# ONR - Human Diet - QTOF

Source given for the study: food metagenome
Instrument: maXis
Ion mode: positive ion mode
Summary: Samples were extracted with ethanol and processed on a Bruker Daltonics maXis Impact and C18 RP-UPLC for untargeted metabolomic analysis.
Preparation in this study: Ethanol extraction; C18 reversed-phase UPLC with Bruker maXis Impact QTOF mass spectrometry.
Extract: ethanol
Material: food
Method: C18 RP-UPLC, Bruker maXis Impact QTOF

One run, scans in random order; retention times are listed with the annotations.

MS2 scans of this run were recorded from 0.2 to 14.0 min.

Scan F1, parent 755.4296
198.1243 <13> <C9H16N3O2+>
226.1191 <81> <C10H16N3O3+>
258.1083 <13>
355.1607 <90>
356.1650 <15>
426.2344 <12>
454.2309 <53>
455.2322 <17>
525.2662 <16>
568.2981 <10> <C26H42N5O9+ (loss of C8H17N3O2)>
585.3235 <100>
586.3258 <36>
624.3374 <29>
755.4296 <9> <precursor>
Assignment: C34H59N8O11+; most likely C34H58N8O11 as [M+H]+. No structure assigned. Confidence 0.91. Observed at 4.1 min.

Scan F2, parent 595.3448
121.1033 <1>
184.8885 <1>
237.1389 <1>
284.8136 <1>
329.0871 <1>
330.0935 <1>
451.3023 <4> <C24H44NaO6+ (loss of C6H8O4)>
452.3023 <1>
523.3243 <38>
524.3275 <11>
525.3281 <2>
593.3513 <1>
593.4063 <2>
595.3458 <100> <precursor>
Assignment: C30H52NaO10+; most likely C30H52O10 as [M+Na]+. No structure assigned. Likely class: Carboxylic acids and derivatives. Confidence 0.97. Observed at 9.9 min.
Chance of each structure for C30H52O10 [M+Na]+: CC(C)CCCCCCCCCCCCCCC(=O)OC(C)C(=O)OC(C)C(=O)OC(C)C(=O)OC(C)C(=O)O 23%; CCCCCCCCCCCCCCCCCC(=O)OC(C)C(=O)OC(C)C(=O)OC(C)C(=O)OC(C)C(=O)O 15%; none of these 62%

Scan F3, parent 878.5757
188.0926 <3>
220.0380 <7>
239.2345 <3>
263.2379 <3>
268.0588 <4>
286.0693 <5>
304.0813 <3>
575.5040 <100> <C37H67O4+>
576.5058 <41>
577.5118 <11>
794.5391 <7>
795.5344 <3>
842.5555 <3>
878.5787 <3> <precursor>
Assignment: Ion formula C45H85NO13P+; adduct and structure open. Likely class: Glycerophospholipids. Confidence 1.00. Observed at 10.6 min.

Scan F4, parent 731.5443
184.0709 <4>
197.1173 <4> <C11H17O3+>
337.2087 <3>
374.2545 <10>
377.2665 <100>
378.2704 <21>
379.2755 <3>
Assignment: Ion formula C42H76NaO8+; adduct and structure open. Confidence 0.99. Observed at 8.2 min.

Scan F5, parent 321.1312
246.0863 <44> <C12H15NaO4+•>
247.0671 <5>
247.0889 <9>
321.1299 <100> <precursor>
Assignment: Ion formula C15H22NaO6+; adduct and structure open. Confidence 0.91. Observed at 3.8 min.

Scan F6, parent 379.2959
129.0696 <25> <C10H9+>
135.0817 <26>
147.0807 <53> <C10H11O+>
151.0751 <32> <C9H11O2+>
161.0965 <28> <C11H13O+>
163.0753 <49> <C10H11O2+>
175.0754 <40> <C11H11O2+>
189.0900 <23> <C12H13O2+ (loss of C10H26N2O)>
245.1904 <35> <C17H25O+ (loss of C5H14N2O2)>
273.1848 <42>
344.2579 <100> <C22H34NO2+ (loss of H2O + NH3)>
345.2614 <24>
361.2859 <85> <C22H37N2O2+ (loss of H2O)>
362.2855 <29>
Assignment: Ion formula probably C22H39N2O3+. Confidence 0.54. Observed at 5.5 min.

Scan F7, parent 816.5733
123.1181 <3>
124.9993 <2>
184.0737 <100>
185.0771 <7>
350.2638 <3>
631.5652 <39> <C41H75O4+ (loss of C3H8NO6P)>
632.5686 <19>
633.5753 <4>
814.6396 <12>
Assignment: phosphatidylserine; PS 38:2; C44H82NO10P; [M+H]+. Observed at 9.4 min.

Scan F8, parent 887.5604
283.0194 <100> <C6H13NaO9P+>
284.0308 <8>
509.3426 <5> <C27H50NaO7+>
605.5516 <13> <C39H73O4+>
607.5637 <5>
885.5461 <5>
887.5636 <26> <precursor>
Assignment: C45H85NaO13P+; most likely C45H85O13P as [M+Na]+. No structure assigned. Likely class: Glycerophospholipids. Confidence 0.97. Observed at 8.9 min.

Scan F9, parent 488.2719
84.0444 <29> <C4H6NO+>
86.0965 <52> <C5H12N+>
102.0540 <26> <C4H8NO2+>
157.0603 <31> <C6H9N2O3+>
181.0607 <43> <C8H9N2O3+>
183.1138 <30>
199.0715 <64> <C8H11N2O4+>
200.1394 <29> <C9H18N3O2+>
209.0571 <29> <C12H7N3O+•>
226.0819 <77> <C9H12N3O4+>
227.0702 <23> <C14H11O3+>
244.0930 <100> <C9H14N3O5+>
245.1858 <26> <C12H25N2O3+>
294.1451 <60> <C14H20N3O4+ (loss of C7H18N2O4)>
Assignment: C21H38N5O8+; most likely C21H37N5O8 as [M+H]+. No structure assigned. Likely class: Polypeptides. Confidence 0.99. Observed at 3.8 min.
Chance of each structure for C21H37N5O8 [M+H]+: CC(C)CC(NC(=O)C(CC(C)C)NC(=O)C(CC(N)=O)NC(=O)C(N)CCC(=O)O)C(=O)O (in silico) 6%; CCC(C)C(NC(=O)C(CC(N)=O)NC(=O)C(N)CCC(=O)O)C(=O)NC(CC(C)C)C(=O)O (in silico) 5%; CCC(C)C(NC(=O)C(CC(C)C)NC(=O)C(CC(N)=O)NC(=O)C(N)CCC(=O)O)C(=O)O (in silico) 3%; none of these 86%

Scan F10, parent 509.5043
226.2163 <12> <C14H28NO+>
227.2177 <5>
253.2638 <19> <C16H33N2+>
254.2484 <98> <C16H32NO+>
255.2507 <23>
271.2757 <18>
281.2962 <10> <C18H37N2+>
282.2794 <100> <C18H36NO+>
283.2839 <20>
299.3056 <16> <C18H39N2O+>
309.3259 <4> <C20H41N2+>
310.3105 <14> <C20H40NO+ (loss of C12H25NO)>
507.3303 <9>
509.5055 <5> <precursor>
Assignment: C32H65N2O2+; most likely C32H64N2O2 as [M+H]+. No structure assigned. Likely class: Fatty Acyls. Confidence 0.94. Observed at 11.2 min.
Chance of each structure for C32H64N2O2 [M+H]+: N-[2-(tetradecanoylamino)ethyl]hexadecanamide, CCCCCCCCCCCCCCCC(=O)NCCNC(=O)CCCCCCCCCCCCC 50%; none of these 50%

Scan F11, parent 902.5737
152.0712 <4>
188.0925 <11>
203.1784 <4>
206.1026 <4>
220.0369 <12> <C7H11NO5P+>
239.2378 <4>
304.0787 <5> <C8H19NO9P+>
313.2741 <20> <C19H37O3+>
314.2766 <6>
599.5032 <100> <C39H67O4+>
600.5082 <40>
601.5092 <13>
818.5280 <9>
819.5297 <5>
Assignment: C47H85NO13P+; most likely C47H84NO13P as [M+H]+. No structure assigned. Likely class: Glycerophospholipids. Confidence 0.95. Observed at 10.4 min.
Chance of each structure for C47H84NO13P [M+H]+: CCCCCC=CCC=CCCCCCCCC(=O)OCC(COP(=O)(O)OCCNCC1(O)OCC(O)C(O)C1O)OC(=O)CCCCCCCC=CCC=CCCCCC (in silico) 22%; none of these 78%

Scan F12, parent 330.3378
88.0751 <5>
102.0926 <4>
106.0856 <8>
312.3254 <13> <C20H42NO+ (loss of H2O)>
313.3301 <4>
330.3371 <100> <precursor>
Assignment: Ion formula C20H44NO2+; adduct and structure open. Likely class: Fatty Acyls. Confidence 1.00. Observed at 7.1 min.

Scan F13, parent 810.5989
86.0973 <4> <C5H12N+>
146.9816 <32> <C2H5NaO4P+>
184.0735 <100>
185.0760 <4>
605.5464 <8> <C37H74NaO4+>
606.5546 <4>
625.5179 <4>
627.5324 <20>
628.5361 <10>
751.5240 <21> <C41H77NaO8P+ (loss of C3H9N)>
752.5294 <9>
753.5309 <4>
808.5834 <5>
810.5967 <43> <precursor>
Assignment: Ion formula C44H86NNaO8P+; adduct and structure open. Likely class: Glycerophospholipids. Confidence 0.95. Observed at 9.7 min.

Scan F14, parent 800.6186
86.0975 <4>
184.0732 <100> <C5H15NO4P+>
185.0725 <7>
195.0027 <14>
263.2336 <4>
357.1573 <4>
659.5969 <43> <C43H79O4+ (loss of C2H8NO4P)>
660.6022 <19>
661.5950 <7>
780.5511 <5>
797.5131 <7>
800.6160 <5> <precursor>
Assignment: Ion formula C45H87NO8P+; adduct and structure open. Likely class: Glycerophospholipids. Confidence 1.00. Observed at 9.2 min.

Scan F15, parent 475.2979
251.0472 <100> <C12H12O4P+>
252.0489 <11>
269.0581 <2>
307.1101 <69> <C16H20O4P+ (loss of C12H24)>
308.1116 <14>
309.1188 <3>
363.1721 <74> <C20H28O4P+ (loss of C8H16)>
364.1748 <18>
419.2382 <7>
420.2408 <4>
473.3480 <4>
Assignment: C28H44O4P+; most likely C28H43O4P as [M+H]+. No structure assigned. Likely class: Organic phosphoric acids and derivatives. Confidence 0.90. Observed at 8.4 min.
Chance of each structure for C28H43O4P [M+H]+: bis(2,4-ditert-butylphenyl) hydrogen phosphate, CC(C)(C)c1ccc(OP(=O)(O)Oc2ccc(C(C)(C)C)cc2C(C)(C)C)c(C(C)(C)C)c1 30%; bis(2,6-ditert-butylphenyl) hydrogen phosphate, CC(C)(C)c1cccc(C(C)(C)C)c1OP(=O)(O)Oc1c(C(C)(C)C)cccc1C(C)(C)C 7%; CC(C)(C)CC(C)(C)c1ccc(OP(=O)(O)Oc2ccc(C(C)(C)CC(C)(C)C)cc2)cc1 4%; bis(3,5-ditert-butylphenyl) hydrogen phosphate, CC(C)(C)c1cc(OP(=O)(O)Oc2cc(C(C)(C)C)cc(C(C)(C)C)c2)cc(C(C)(C)C)c1 3%; none of these 56%

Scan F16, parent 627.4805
123.0433 <3>
325.2367 <100> <C19H33O4+>
326.2372 <21>
331.9501 <3>
359.2042 <3>
478.9916 <3>
542.0156 <7>
623.0317 <3>
624.0347 <51>
625.0336 <8>
Assignment: Ion formula C34H68NaO8+; adduct and structure open. Confidence 0.93. Observed at 7.8 min.

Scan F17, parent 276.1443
86.0955 <12> <C5H12N+ (loss of C7H10O6)>
88.0386 <12> <C3H6NO2+ (loss of C9H16O4)>
97.0291 <8> <C5H5O2+ (loss of C7H17NO4)>
112.0392 <21> <C5H6NO2+ (loss of C7H16O4)>
127.0396 <8> <C6H7O3+ (loss of C6H15NO3)>
128.1074 <23> <C7H14NO+ (loss of C5H8O5)>
138.0536 <8>
143.0568 <11>
161.0683 <27>
170.1151 <10>
212.1292 <33>
230.1388 <100> <C11H20NO4+ (loss of CH2O2)>
231.1391 <8>
258.1349 <21>
Assignment: Ion formula C12H22NO6+; adduct and structure open. Likely class: Carboxylic acids and derivatives. Confidence 1.00. Observed at 0.4 min.
Chance of each structure for C12H23NO7 [M+H-H2O]+: CC(C)CC(NCC(=O)C(O)C(O)C(O)CO)C(=O)O 18%; CC(C)CC(NC(C=O)C(O)C(O)C(O)CO)C(=O)O 16%; none of these 66%

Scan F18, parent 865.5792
197.0788 <5>
603.5272 <21>
604.5402 <7>
605.5524 <100> <C39H73O4+>
606.5580 <51>
607.5529 <9>
751.5223 <7>
808.5822 <6>
810.5959 <14>
Assignment: C45H86O13P+; most likely C45H85O13P as [M+H]+. No structure assigned. Likely class: Glycerophospholipids. Confidence 0.97. Observed at 9.5 min.
